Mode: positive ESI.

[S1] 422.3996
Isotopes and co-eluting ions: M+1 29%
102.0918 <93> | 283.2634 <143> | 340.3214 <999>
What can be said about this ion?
Composition C27H52NO2+; not identified further. (p = 0.96). It comes off at 6.2 min. Collision energy 27.5.

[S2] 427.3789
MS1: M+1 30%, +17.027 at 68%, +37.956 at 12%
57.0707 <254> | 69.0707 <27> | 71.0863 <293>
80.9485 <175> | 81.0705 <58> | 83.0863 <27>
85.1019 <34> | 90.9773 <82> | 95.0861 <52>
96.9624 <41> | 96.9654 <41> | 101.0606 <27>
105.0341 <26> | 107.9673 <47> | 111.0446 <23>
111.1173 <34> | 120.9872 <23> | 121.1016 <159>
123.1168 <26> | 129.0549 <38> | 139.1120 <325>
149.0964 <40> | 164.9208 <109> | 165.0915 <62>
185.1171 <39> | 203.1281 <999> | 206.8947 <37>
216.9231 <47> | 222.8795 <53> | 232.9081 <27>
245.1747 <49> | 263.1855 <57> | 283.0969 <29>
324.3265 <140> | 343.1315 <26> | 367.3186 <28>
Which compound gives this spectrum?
C26H51O4+; most likely C26H50O4 as [M+H]+. No structure assigned. (p = 0.99). It comes off at 7.6 min. Collision energy 27.5.
Structure candidates for C26H50O4 [M+H]+, most likely first: Dioctyl sebacate, CCCCCCCCOC(=O)CCCCCCCCC(=O)OCCCCCCCC: 18% | bis(6-methylheptyl) decanedioate, CC(C)CCCCCOC(=O)CCCCCCCCC(=O)OCCCCCC(C)C: 8% | bis (2ethylhexyl) sebacate, CCCCC(CC)COC(=O)CCCCCCCCC(=O)OCC(CC)CCCC: 6% | other: 68%

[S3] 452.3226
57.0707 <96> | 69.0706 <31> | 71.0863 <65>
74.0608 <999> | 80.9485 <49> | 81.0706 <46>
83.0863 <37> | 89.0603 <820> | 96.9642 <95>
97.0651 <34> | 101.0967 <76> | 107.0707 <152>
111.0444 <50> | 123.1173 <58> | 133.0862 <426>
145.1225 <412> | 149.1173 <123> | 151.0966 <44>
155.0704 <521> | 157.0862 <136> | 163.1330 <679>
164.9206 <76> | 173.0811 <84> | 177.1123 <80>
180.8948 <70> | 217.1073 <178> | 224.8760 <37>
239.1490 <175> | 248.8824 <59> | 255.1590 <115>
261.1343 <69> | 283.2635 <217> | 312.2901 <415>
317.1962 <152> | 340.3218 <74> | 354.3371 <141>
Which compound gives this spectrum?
Composition C22H46NO8+; not identified further. (p = 0.99). It comes off at 8.0 min. Collision energy 27.5.

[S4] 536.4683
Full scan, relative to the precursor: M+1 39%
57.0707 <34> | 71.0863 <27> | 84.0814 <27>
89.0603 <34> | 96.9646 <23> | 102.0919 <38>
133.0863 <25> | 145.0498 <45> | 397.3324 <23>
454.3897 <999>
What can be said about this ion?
Level 4: C33H62NO4+. It comes off at 8.1 min. Collision energy 27.5.

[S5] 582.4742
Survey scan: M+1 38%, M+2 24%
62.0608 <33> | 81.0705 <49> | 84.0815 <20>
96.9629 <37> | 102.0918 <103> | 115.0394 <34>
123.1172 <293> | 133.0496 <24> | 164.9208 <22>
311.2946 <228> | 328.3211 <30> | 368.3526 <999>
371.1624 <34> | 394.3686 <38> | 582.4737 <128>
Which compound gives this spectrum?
Composition C34H64NO6+; not identified further. (p = 0.93). It comes off at 8.3 min. Collision energy 27.5.

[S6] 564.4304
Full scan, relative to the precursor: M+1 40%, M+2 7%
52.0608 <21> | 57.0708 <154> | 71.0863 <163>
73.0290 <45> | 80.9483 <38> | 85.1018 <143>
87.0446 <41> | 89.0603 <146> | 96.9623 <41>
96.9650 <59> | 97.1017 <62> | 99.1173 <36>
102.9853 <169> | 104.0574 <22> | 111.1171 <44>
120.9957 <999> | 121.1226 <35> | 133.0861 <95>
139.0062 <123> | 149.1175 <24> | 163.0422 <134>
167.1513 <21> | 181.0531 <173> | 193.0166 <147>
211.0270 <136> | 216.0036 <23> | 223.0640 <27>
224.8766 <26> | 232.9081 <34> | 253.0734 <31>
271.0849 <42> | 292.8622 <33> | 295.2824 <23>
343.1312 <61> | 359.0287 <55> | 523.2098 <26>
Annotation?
C30H62NO6S+; most likely C30H58O6S as [M+NH4]+. No structure assigned. (p = 0.90). It comes off at 8.5 min. Collision energy 27.5.
Structure candidates for C30H58O6S [M+NH4]+, most likely first: Propanoic acid, 3,3'-sulfonylbis-, didodecyl ester, CCCCCCCCCCCCOC(=O)CCS(=O)(=O)CCC(=O)OCCCCCCCCCCCC: 16% | CCCCCCCCCCC(C)OC(=O)CCS(=O)(=O)CCC(=O)OC(C)CCCCCCCCCC (in silico): 3% | other: 81%

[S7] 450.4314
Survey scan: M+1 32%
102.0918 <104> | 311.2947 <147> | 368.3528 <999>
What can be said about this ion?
Composition C29H56NO2+; not identified further. (p = 0.97). It comes off at 8.5 min. Collision energy 27.5.

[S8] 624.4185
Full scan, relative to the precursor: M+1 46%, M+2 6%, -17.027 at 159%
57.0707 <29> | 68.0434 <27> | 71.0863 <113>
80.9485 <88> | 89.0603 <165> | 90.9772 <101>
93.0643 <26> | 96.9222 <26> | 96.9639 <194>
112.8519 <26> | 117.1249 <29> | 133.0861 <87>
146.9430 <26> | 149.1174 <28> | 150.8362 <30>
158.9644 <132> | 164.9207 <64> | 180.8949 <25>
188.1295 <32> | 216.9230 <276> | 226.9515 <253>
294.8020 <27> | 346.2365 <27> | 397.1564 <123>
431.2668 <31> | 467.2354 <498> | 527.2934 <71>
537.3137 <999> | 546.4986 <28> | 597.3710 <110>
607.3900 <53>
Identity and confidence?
Composition C38H59NO4P+; not identified further. This ion alone may not settle the call. (p = 0.94). It comes off at 9.6 min. Collision energy 27.5.

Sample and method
Sample origin: Homo sapiens
Instrument: Thermo Q Exactive Orbitrap
Sample: material: adipose tissue; clinical group: healthy; extract: hexane phase (neutral lipids); sample source: Abdominal WAT; extraction phase: HEX; chromatography: Reversed phase; Thermo Accucore C18 (150 x 2.1mm,2.6um)
Dataset: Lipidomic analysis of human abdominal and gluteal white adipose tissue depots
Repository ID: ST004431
